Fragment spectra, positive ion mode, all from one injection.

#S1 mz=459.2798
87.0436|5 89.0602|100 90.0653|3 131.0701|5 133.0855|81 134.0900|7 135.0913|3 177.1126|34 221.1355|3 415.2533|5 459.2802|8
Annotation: Level 3: C20H42O11 | [M+H]+ | decaethylene glycol or isomer | OCCOCCOCCOCCOCCOCCOCCOCCOCCOCCO. Eluted at 0.6 min.
Annotated peaks: 87.0436: C4H7O2+; 89.0602: C4H9O2+; 131.0701: C6H11O3+; 133.0855: C6H13O3+; 177.1126: C8H17O4+; 415.2533: C18H39O10+; 459.2802: precursor

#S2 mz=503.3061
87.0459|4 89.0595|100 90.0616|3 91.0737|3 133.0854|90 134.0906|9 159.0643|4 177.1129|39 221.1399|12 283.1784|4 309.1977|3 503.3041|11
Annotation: Level 2: undecaethylene glycol | C22H46O12 | [M+H]+ | OCCOCCOCCOCCOCCOCCOCCOCCOCCOCCOCCO Stereochemistry is not determined. Eluted at 0.8 min.
Annotated peaks: 89.0595: C4H9O2+ (*CCOCCO); 133.0854: C6H13O3+ (*CCOCCOCCO); 177.1129: C8H17O4+ (*CCOCCOCCOCCO); 503.3041: precursor

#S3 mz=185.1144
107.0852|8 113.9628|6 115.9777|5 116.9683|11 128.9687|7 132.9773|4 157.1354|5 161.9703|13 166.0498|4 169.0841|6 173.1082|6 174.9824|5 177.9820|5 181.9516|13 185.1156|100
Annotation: No annotation. Eluted at 0.9 min.

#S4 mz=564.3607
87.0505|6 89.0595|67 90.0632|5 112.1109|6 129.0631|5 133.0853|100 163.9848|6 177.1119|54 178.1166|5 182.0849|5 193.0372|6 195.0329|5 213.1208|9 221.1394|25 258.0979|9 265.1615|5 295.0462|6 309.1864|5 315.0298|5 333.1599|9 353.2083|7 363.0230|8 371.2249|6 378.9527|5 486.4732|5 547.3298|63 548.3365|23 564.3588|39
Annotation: dodecaethylene glycol, OCCOCCOCCOCCOCCOCCOCCOCCOCCOCCOCCOCCO or a close isomer (C24H50O13, [M+NH4]+). Likely class: Organooxygen compounds. Confidence 0.91. Eluted at 1.0 min.
Annotated peaks: 89.0595: C4H9O2+; 133.0853: C6H13O3+; 177.1119: C8H17O4+; 258.0979: C11H16NO6+; 564.3588: precursor
Candidates for C24H50O13 [M+NH4]+, with the chance of each: dodecaethylene glycol, OCCOCCOCCOCCOCCOCCOCCOCCOCCOCCOCCOCCO, p=0.46; none of these, p=0.54

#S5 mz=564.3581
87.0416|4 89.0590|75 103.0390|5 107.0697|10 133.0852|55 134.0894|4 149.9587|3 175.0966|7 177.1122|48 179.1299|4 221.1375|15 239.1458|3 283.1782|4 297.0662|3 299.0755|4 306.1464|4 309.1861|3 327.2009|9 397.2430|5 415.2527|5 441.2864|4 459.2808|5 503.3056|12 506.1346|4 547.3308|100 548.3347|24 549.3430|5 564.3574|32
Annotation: dodecaethylene glycol, OCCOCCOCCOCCOCCOCCOCCOCCOCCOCCOCCOCCO or a close isomer (C24H50O13, [M+NH4]+). Likely class: Organooxygen compounds. Confidence 0.94. Eluted at 1.1 min.
Annotated peaks: 89.0590: C4H9O2+; 103.0390: C4H7O3+; 107.0697: C4H11O3+; 133.0852: C6H13O3+; 175.0966: C8H15O4+; 177.1122: C8H17O4+; 221.1375: C10H21O5+; 327.2009: C14H31O8+; 415.2527: C18H39O10+; 459.2808: C20H43O11+; 503.3056: C22H47O12+; 547.3308: C24H51O13+; 564.3574: precursor
Candidates for C24H50O13 [M+NH4]+, with the chance of each: dodecaethylene glycol, OCCOCCOCCOCCOCCOCCOCCOCCOCCOCCOCCOCCO, p=0.48; none of these, p=0.52

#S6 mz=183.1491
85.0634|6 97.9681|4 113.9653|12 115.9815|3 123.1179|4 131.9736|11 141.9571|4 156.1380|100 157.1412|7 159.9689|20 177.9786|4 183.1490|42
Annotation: Likely formula C10H18N2O ([M+H]+, ion C10H19N2O+). Confidence 0.92. Eluted at 1.2 min.
Annotated peaks: 156.1380: C9H18NO+; 183.1490: precursor

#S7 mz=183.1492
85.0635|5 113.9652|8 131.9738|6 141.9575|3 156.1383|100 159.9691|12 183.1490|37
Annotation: Likely formula C10H18N2O ([M+H]+, ion C10H19N2O+). Confidence 0.92. Eluted at 1.2 min.
Annotated peaks: 156.1383: C9H18NO+; 183.1490: precursor

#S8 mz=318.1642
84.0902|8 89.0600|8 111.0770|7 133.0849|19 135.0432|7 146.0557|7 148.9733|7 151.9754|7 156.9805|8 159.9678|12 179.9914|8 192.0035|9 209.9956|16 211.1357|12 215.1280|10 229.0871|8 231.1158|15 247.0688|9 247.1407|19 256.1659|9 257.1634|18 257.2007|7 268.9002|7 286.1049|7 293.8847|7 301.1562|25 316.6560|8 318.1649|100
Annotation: No confident match or formula. Eluted at 1.5 min.

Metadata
Organism or sample type: Homo sapiens
Instrument: maXis
Preparation in this study: Fecal extracts analysed by untargeted LC-MS/MS on a Bruker maXis qTOF mass spectrometer.
This injection: plant types per week: fewer than 5; method: maXis qTOF LC-MS/MS; material: feces
Project: Feature-Based Molecular Networking Workshop - American Gut subset with metadata for plant consumption
